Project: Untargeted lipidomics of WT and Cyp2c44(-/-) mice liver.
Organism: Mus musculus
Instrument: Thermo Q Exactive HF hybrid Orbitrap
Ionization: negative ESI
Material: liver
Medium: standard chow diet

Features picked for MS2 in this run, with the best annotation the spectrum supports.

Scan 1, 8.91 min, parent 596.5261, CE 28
237.222 56 C16H29O-
251.238 54 C17H31O-
265.254 37
268.264 46 C17H34NO-
269.249 32 C17H33O2-
294.281 180 C19H36NO-
300.983 31
308.297 139
518.495 35 C34H64NO2- (C2H6O3 lost)
520.510 38 C34H66NO2- (C2H4O3 lost)
550.522 999 C35H68NO3- (CH2O2 lost)
551.528 117
596.522 66 C36H70NO5- precursor
Assignment: C35H69NO3, [M+HCOO]-: Cer 35:1;O2 or an isomer (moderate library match). Compound class: ceramide.

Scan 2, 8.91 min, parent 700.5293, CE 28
78.959 39
255.233 177 C16H31O2-
281.249 999 C18H33O2-
282.252 61
418.274 30
436.284 49 C21H43NO6P-
700.530 343 C39H75NO7P- precursor
Assignment: C39H75NO7P-; most likely C39H76NO7P as [M-H]-. No structure assigned. Class: Glycerophospholipids. Estimated probability 0.99.

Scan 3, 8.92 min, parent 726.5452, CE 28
78.959 42 O3P-
279.233 185 C18H31O2-
281.249 999 C18H33O2-
282.252 64
307.265 136 C20H35O2-
462.300 48 C23H45NO6P-
726.546 392 C41H77NO7P- precursor
Assignment: Lipid PE O-36:3 (C41H78NO7P, [M-H]-); chains and positions are not fixed. Estimated probability 0.95.

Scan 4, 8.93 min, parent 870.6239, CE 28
78.959 71 O3P-
168.044 67 C4H11NO4P-
279.232 75 C18H31O2-
283.266 45 C18H35O2-
297.281 474 C19H37O2-
300.974 82
305.250 999 C20H33O2-
305.290 43
306.255 65
319.265 71 C21H35O2-
810.605 677 C46H85NO8P- (C2H4O2 lost)
811.605 119
870.622 143 C48H89NO10P- precursor
Assignment: Level 3: PC 19:0_20:3 | C47H88NO8P | [M+HCOO]-. Chain lengths come from the fragments; sn-positions and double-bond positions are open.

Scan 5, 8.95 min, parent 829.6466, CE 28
78.959 590 O3P-
168.043 659 C4H11NO4P-
279.233 57 C18H31O2-
769.624 999 C44H86N2O6P- (C2H4O2 lost)
770.629 164
829.638 80 C46H90N2O8P- precursor
Assignment: [M+HCOO]- of SM 40:2;O2, C45H89N2O6P (rule-based lipid annotation).

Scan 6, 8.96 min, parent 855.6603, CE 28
78.959 648 O3P-
168.043 651 C4H11NO4P-
795.641 999 C46H88N2O6P- (C2H4O2 lost)
796.645 180
855.661 83 C48H92N2O8P- precursor
Assignment: Level 3: SM 42:3;O2 | C47H91N2O6P | [M+HCOO]-. Only the total of carbons and double bonds is known.

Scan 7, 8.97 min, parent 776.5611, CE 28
59.014 184 C2H3O2-
78.959 206 O3P-
140.012 122 C2H7NO4P-
168.043 28
196.038 125 C5H11NO5P-
231.212 43 C17H27-
255.234 68 C16H31O2-
257.228 95 C19H29-
267.269 51 C18H35O-
285.260 219 C21H33-
295.303 26
301.218 322 C20H29O2-
329.250 857 C22H33O2-
330.253 67
446.304 69 C23H45NO5P-
464.316 181 C23H47NO6P-
474.339 27
492.347 78 C25H51NO6P-
776.564 999 C45H79NO7P- precursor
Assignment: C45H79NO7P-; most likely C45H80NO7P as [M-H]-. No structure assigned. Class: Glycerophospholipids. Estimated probability 0.95.

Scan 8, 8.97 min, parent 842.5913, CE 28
78.959 298 O3P-
96.970 39
152.996 454 C3H6O5P-
281.249 374 C18H33O2-
305.249 59 C20H33O2-
337.312 999 C22H41O2-
338.316 84
473.304 113 C25H46O6P-
491.314 41 C25H48O7P-
755.560 200 C43H80O8P- (C3H5NO2 lost)
756.562 41
782.608 48
842.594 609 C46H85NO10P- precursor
Assignment: Level 3: PS 18:1_22:1 | C46H86NO10P | [M-H]-. Chain lengths come from the fragments; sn-positions and double-bond positions are open.

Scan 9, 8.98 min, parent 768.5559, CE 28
78.959 181 O3P-
140.012 64 C2H7NO4P-
168.043 133 C4H11NO4P-
196.038 50 C5H11NO5P-
283.265 541 C18H35O2-
284.269 65
303.235 40
304.237 38
305.249 999 C20H33O2-
306.253 78
768.556 359 C43H79NO8P- precursor
Assignment: phosphatidylethanolamine; PE 18:0_20:3; C43H80NO8P; [M-H]-.

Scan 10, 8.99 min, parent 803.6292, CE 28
78.959 588 O3P-
168.043 662 C4H11NO4P-
309.281 60 C20H37O2-
743.609 999 C42H84N2O6P- (C2H4O2 lost)
744.613 174
Assignment: sphingomyelin; SM 38:1;O2; C43H87N2O6P; [M+HCOO]-.

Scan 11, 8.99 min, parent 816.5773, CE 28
78.959 460 O3P-
96.970 83 H2O4P-
152.996 742 C3H6O5P-
279.235 35
281.249 248 C18H33O2-
283.265 999 C18H35O2-
284.268 71
300.965 51
309.281 333 C20H37O2-
311.297 745 C20H39O2-
312.299 53
419.258 127
437.268 70 C21H42O7P-
447.289 87 C23H44O6P-
465.303 40
729.545 317 C41H78O8P- (C3H5NO2 lost)
730.549 43
816.579 824 C44H83NO10P- precursor
Assignment: Fragments are those of a phosphatidylserine. Mass fits PS 38:1, C44H84NO10P, as [M-H]-. Sum composition; the individual chains are not resolved.

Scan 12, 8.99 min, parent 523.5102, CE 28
53.057 13
59.014 193 C2H3O2-
62.913 11
64.972 12
73.029 38 C3H5O2-
244.863 13
477.505 157 C33H65O- (CH2O2 lost)
478.504 19
523.511 999 C34H67O3- precursor
Assignment: Composition C34H67O3-; not identified further. Class: Fatty Acyls. Estimated probability 0.99.

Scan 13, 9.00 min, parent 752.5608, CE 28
78.959 61 O3P-
140.012 44 C2H7NO4P-
196.038 33
303.234 46 C20H31O2-
305.250 999 C20H33O2-
306.253 75
333.281 137 C22H37O2-
464.315 68 C23H47NO6P-
752.562 418 C43H79NO7P- precursor
Assignment: C43H79NO7P-; most likely C43H80NO7P as [M-H]-. No structure assigned. Class: Glycerophospholipids. Estimated probability 0.98.

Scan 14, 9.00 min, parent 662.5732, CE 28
235.207 93 C16H27O-
261.223 58 C18H29O-
300.973 113
319.301 66 C22H39O-
336.328 62 C22H42NO-
337.311 41 C22H41O2-
360.329 76
362.344 348 C24H44NO-
378.339 37
584.543 33
586.556 56 C39H72NO2- (C2H4O3 lost)
616.568 999 C40H74NO3- (CH2O2 lost)
617.570 143
Assignment: Composition C41H76NO5-; not identified further. Estimated probability 1.00.

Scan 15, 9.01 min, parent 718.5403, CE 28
140.012 41 C2H7NO4P-
255.233 999 C16H31O2-
256.236 57
283.265 526 C18H35O2-
284.268 39
718.541 333 C39H77NO8P- precursor
Assignment: Level 3: PE 16:0_18:0 | C39H78NO8P | [M-H]-. Branching and the place of the chain on the backbone are not determined.

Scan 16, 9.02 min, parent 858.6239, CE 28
78.959 85 O3P-
168.043 84 C4H11NO4P-
224.069 34
279.233 999 C18H31O2-
280.236 65
283.265 101 C18H35O2-
307.265 236 C20H35O2-
311.297 383 C20H39O2-
797.651 38
798.604 646 C45H85NO8P- (C2H4O2 lost)
799.609 109
858.628 124 C47H89NO10P- precursor
Assignment: [M+HCOO]- of PC 18:2_20:0, C46H88NO8P (rule-based lipid annotation). Chain lengths come from the fragments; sn-positions and double-bond positions are open.

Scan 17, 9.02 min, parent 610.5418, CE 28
237.223 96 C16H29O-
263.238 67 C18H31O-
265.254 72 C18H33O-
282.280 61 C18H36NO-
283.265 45 C18H35O2-
308.297 330 C20H38NO-
324.291 59 C20H38NO2-
532.511 33
534.525 49 C35H68NO2- (C2H4O3 lost)
564.536 999 C36H70NO3- (CH2O2 lost)
565.541 101
610.542 92 C37H72NO5- precursor
Assignment: Composition C37H72NO5-; not identified further. Class: Sphingolipids. Estimated probability 1.00.

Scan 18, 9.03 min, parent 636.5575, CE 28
235.207 103 C16H27O-
261.222 63 C18H29O-
293.286 83 C20H37O-
300.956 32
310.314 81
311.296 39
336.328 345 C22H42NO-
337.331 31
352.324 51 C22H42NO2-
558.529 39
560.541 59 C37H70NO2- (C2H4O3 lost)
590.552 999 C38H72NO3- (CH2O2 lost)
591.556 146
636.555 48 C39H74NO5- precursor
Assignment: Composition C39H74NO5-; not identified further. Class: Fatty Acyls. Estimated probability 1.00.
